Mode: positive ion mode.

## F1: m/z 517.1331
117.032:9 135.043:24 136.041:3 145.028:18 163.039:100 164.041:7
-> Isochlorogenic acid A, O=C(C=Cc1ccc(O)c(O)c1)OC1CC(O)(C(=O)O)CC(OC(=O)C=Cc2ccc(O)c(O)c2)C1O or a close isomer (C25H24O12, [M+H]+). Confidence 0.94. Eluted at 1.9 min.
Ranked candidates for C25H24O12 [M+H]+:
Isochlorogenic acid A, O=C(C=Cc1ccc(O)c(O)c1)OC1CC(O)(C(=O)O)CC(OC(=O)C=Cc2ccc(O)c(O)c2)C1O: 0.42
3,4-di-O-caffeoylquinic acid, O=C(C=Cc1ccc(O)c(O)c1)OC1CC(O)(C(=O)O)CC(O)C1OC(=O)C=Cc1ccc(O)c(O)c1: 0.17
Cynarin, O=C(C=Cc1ccc(O)c(O)c1)OC1CC(OC(=O)C=Cc2ccc(O)c(O)c2)(C(=O)O)CC(O)C1O: 0.13
1,4-Dicaffeoylquinic acid, O=C(C=Cc1ccc(O)c(O)c1)OC1C(O)CC(OC(=O)C=Cc2ccc(O)c(O)c2)(C(=O)O)CC1O: 0.06
none of these: 0.22
Peak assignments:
m/z 117.032 C8H5O+
m/z 135.043 C8H7O2+
m/z 145.028 C9H5O2+
m/z 163.039 C9H7O3+

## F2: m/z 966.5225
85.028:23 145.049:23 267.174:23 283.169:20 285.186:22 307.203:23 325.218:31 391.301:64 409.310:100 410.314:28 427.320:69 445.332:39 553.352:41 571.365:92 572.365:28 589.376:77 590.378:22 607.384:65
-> The ion is C46H80NO20+. Confidence 0.99. Eluted at 2.3 min.
Peak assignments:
m/z 85.028 C4H5O2+
m/z 145.049 C6H9O4+
m/z 267.174 C19H23O+
m/z 283.169 C19H23O2+
m/z 285.186 C19H25O2+
m/z 307.203 C22H27O+
m/z 325.218 C22H29O2+
m/z 409.310 C28H41O2+
m/z 427.320 C28H43O3+
m/z 445.332 C28H45O4+
m/z 571.365 C27H55O12+
m/z 572.365 C26H54NO12+
m/z 607.384 C34H55O9+

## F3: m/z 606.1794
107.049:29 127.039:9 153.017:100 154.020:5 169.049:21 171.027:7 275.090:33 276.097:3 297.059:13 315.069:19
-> Likely formula C28H28O14 ([M+NH4]+, ion C28H32NO14+). Class: Flavonoids. Confidence 0.98. Eluted at 2.4 min.
Ranked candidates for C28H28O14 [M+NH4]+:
O=C(OCC1OC(Oc2cc(O)c(C(=O)CCc3ccc(O)cc3)c(O)c2)C(O)C(O)C1O)c1cc(O)c(O)c(O)c1: 0.19
O=C(OCC1OC(Oc2cc(O)cc(O)c2C(=O)CCc2ccc(O)cc2)C(O)C(O)C1O)c1cc(O)c(O)c(O)c1 (in silico): 0.03
none of these: 0.78
Peak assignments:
m/z 107.049 C7H7O+
m/z 127.039 C6H7O3+
m/z 153.017 C7H5O4+
m/z 169.049 C8H9O4+
m/z 171.027 C7H7O5+
m/z 275.090 C15H15O5+
m/z 297.059 C13H13O8+

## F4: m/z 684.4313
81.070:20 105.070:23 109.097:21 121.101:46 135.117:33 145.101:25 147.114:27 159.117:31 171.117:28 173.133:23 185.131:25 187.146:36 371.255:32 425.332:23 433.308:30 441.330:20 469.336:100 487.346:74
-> The ion is C36H62NO11+. Confidence 0.97. Eluted at 3.0 min.
Peak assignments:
m/z 81.070 C6H9+
m/z 105.070 C8H9+
m/z 121.101 C9H13+
m/z 135.117 C10H15+
m/z 145.101 C11H13+
m/z 159.117 C12H15+
m/z 171.117 C13H15+
m/z 173.133 C13H17+
m/z 185.131 C14H17+
m/z 187.146 C14H19+
m/z 371.255 C24H35O3+
m/z 469.336 C23H49O9+
m/z 487.346 C30H47O5+

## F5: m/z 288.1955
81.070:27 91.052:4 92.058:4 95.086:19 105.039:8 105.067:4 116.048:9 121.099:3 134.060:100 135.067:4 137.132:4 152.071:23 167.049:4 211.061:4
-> The ion is C18H26NO2+. Confidence 0.95. Eluted at 3.1 min.
Peak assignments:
m/z 81.070 C6H9+
m/z 95.086 C7H11+
m/z 116.048 C8H6N+
m/z 134.060 C8H8NO+
m/z 152.071 C8H10NO2+

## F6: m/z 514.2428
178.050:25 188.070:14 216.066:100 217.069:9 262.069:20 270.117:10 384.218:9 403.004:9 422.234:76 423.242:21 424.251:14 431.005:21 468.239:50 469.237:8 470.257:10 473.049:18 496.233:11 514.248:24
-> Likely formula C28H35NO8 ([M+H]+, ion C28H36NO8+). Class: Carboxylic acids and derivatives. Confidence 0.96. Eluted at 3.2 min.
Ranked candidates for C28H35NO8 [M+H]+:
CC1CCC2C(C)(C)C(=O)CCC2(C)C12Cc1c(O)cc3c(c1O2)CN(C(CCC(=O)O)C(=O)O)C3=O: 0.45
CC1CCC2C(C)(C)C(=O)CCC2(C)C12Cc1c(cc3c(c1O)CN(C(CCC(=O)O)C(=O)O)C3=O)O2 (in silico): 0.04
CC(C)=CCCC1(C)Oc2cc3c(c4c2C2C(O4)C(C)(O)CCC21)CN(C(CCC(=O)O)C(=O)O)C3=O: 0.03
none of these: 0.48
Peak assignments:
m/z 178.050 C9H8NO3+
m/z 188.070 C11H10NO2+
m/z 216.066 C12H10NO3+
m/z 270.117 C9H20NO8+
m/z 384.218 C23H30NO4+
m/z 422.234 C26H32NO4+ (C2H4O4 lost)
m/z 424.251 C26H34NO4+ (C2H2O4 lost)
m/z 468.239 C27H34NO6+ (CH2O2 lost)
m/z 470.257 C27H36NO6+ (CO2 lost)
m/z 496.233 C28H34NO7+ (H2O lost)
m/z 514.248 C28H36NO8+ (precursor)

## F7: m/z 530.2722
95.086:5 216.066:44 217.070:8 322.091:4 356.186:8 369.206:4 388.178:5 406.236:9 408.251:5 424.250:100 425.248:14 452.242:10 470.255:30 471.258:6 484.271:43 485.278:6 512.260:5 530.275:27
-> Likely formula C29H39NO8 ([M+H]+, ion C29H40NO8+). Confidence 0.91. Eluted at 3.5 min.
Peak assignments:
m/z 95.086 C7H11+
m/z 216.066 C12H10NO3+
m/z 322.091 C15H16NO7+
m/z 356.186 C21H26NO4+
m/z 369.206 C23H29O4+
m/z 388.178 C21H26NO6+
m/z 406.236 C26H32NO3+
m/z 408.251 C26H34NO3+
m/z 424.250 C26H34NO4+
m/z 452.242 C27H34NO5+ (C2H6O3 lost)
m/z 470.255 C27H36NO6+ (C2H4O2 lost)
m/z 484.271 C28H38NO6+ (CH2O2 lost)
m/z 512.260 C29H38NO7+ (H2O lost)
m/z 530.275 C29H40NO8+ (precursor)

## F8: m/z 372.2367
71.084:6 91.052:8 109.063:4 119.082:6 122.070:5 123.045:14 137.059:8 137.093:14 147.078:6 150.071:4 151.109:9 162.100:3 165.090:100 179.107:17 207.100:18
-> The ion is C19H34NO6+. Confidence 0.90. Eluted at 4.0 min.
Peak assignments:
m/z 71.084 C5H11+
m/z 123.045 C7H7O2+
m/z 137.059 C8H9O2+
m/z 165.090 C10H13O2+
m/z 179.107 C11H15O2+

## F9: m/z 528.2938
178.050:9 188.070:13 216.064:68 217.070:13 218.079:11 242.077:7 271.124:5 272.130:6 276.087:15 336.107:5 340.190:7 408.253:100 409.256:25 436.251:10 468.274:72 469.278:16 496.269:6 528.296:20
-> Likely formula C30H41NO7 ([M+H]+, ion C30H42NO7+). Class: Carboxylic acids and derivatives. Confidence 0.95. Eluted at 4.1 min.
Ranked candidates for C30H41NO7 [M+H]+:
COC(=O)CCC(C(=O)OC)N1Cc2c(cc(O)c(CC=C(C)CCC=C(C)CCC=C(C)C)c2O)C1=O (in silico): 0.21
none of these: 0.79
Peak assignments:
m/z 178.050 C9H8NO3+
m/z 188.070 C11H10NO2+
m/z 216.064 C12H10NO3+
m/z 272.130 C16H18NO3+
m/z 276.087 C14H14NO5+
m/z 336.107 C16H18NO7+
m/z 340.190 C21H26NO3+
m/z 408.253 C26H34NO3+
m/z 436.251 C27H34NO4+ (C3H8O3 lost)
m/z 468.274 C28H38NO5+ (C2H4O2 lost)
m/z 496.269 C29H38NO6+ (CH4O lost)
m/z 528.296 C30H42NO7+ (precursor)

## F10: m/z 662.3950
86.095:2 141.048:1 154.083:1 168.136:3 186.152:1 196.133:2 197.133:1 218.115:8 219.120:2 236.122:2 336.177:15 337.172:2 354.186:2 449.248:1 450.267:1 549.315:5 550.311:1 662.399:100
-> Enniatin B, CC(C)C1OC(=O)C(C(C)C)N(C)C(=O)C(C(C)C)OC(=O)C(C(C)C)N(C)C(=O)C(C(C)C)OC(=O)C(C(C)C)N(C)C1=O or a close isomer (C33H57N3O9, [M+Na]+). Confidence 0.97. Eluted at 4.3 min.
Ranked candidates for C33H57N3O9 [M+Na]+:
Enniatin B, CC(C)C1OC(=O)C(C(C)C)N(C)C(=O)C(C(C)C)OC(=O)C(C(C)C)N(C)C(=O)C(C(C)C)OC(=O)C(C(C)C)N(C)C1=O: 0.31
none of these: 0.69
Peak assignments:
m/z 86.095 C5H12N+
m/z 168.136 C8H19NNaO+
m/z 197.133 C15H17+
m/z 236.122 C8H18N3O5+
m/z 662.399 C33H57N3NaO9+ (precursor)

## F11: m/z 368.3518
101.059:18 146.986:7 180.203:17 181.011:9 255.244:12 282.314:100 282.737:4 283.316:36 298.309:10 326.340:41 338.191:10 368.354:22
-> The ion is C23H46NO2+. Confidence 0.99. Eluted at 5.7 min.
Peak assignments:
m/z 101.059 C5H9O2+
m/z 282.314 C19H40N+ (C4H6O2 lost)
m/z 298.309 C19H40NO+ (C4H6O lost)
m/z 326.340 C21H44NO+ (C2H2O lost)
m/z 368.354 C23H46NO2+ (precursor)

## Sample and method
Acquired on: Maxis II HD Bruker q-TOF
Run type: standard
Material: [5-acetyloxy-3-(hydroxymethyl)-2-oxo-6-propan-2-ylcyclohex-3-en-1-yl] 3-methylpentanoate
Title: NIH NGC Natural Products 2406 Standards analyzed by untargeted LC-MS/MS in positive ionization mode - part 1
